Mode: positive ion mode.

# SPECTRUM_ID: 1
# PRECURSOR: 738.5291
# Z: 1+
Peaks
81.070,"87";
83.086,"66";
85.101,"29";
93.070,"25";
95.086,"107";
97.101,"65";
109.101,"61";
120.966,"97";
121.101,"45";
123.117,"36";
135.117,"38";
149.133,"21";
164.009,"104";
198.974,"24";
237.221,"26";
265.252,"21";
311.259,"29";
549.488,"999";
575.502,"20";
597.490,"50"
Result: Assigned ions: 549.488 C35H65O4+, 109.101 C8H13+, 97.101 C7H13+, 95.086 C7H11+, 83.086 C6H11+, 81.070 C6H9+. PG 32:1, C38H73O10P, [M+NH4]+; phosphatidylglycerol (or its isomer BMP) by its class-specific fragments. Only the total of carbons and double bonds is known. Retention 785 s.

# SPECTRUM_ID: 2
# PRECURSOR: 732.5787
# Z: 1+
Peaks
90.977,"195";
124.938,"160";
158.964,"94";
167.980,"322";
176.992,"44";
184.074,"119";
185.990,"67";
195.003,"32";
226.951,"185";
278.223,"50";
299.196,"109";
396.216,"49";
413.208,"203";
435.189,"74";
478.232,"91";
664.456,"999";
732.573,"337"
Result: Not annotated. Retention 785 s.

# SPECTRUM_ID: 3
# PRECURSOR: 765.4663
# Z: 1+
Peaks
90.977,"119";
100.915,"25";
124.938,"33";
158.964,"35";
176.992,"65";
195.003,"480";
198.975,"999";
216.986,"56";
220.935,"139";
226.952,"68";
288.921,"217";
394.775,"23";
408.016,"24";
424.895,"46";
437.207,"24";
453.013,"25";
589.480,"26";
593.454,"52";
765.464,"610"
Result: No confident match or formula. Retention 786 s.

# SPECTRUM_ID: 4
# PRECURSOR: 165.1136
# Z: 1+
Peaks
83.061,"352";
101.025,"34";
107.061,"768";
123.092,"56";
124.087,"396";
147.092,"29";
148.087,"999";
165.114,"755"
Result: The ion is C8H13N4+. (p = 1.00). Retention 787 s.

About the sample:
Acquired on: Q Exactive
Run type: blank
Dataset: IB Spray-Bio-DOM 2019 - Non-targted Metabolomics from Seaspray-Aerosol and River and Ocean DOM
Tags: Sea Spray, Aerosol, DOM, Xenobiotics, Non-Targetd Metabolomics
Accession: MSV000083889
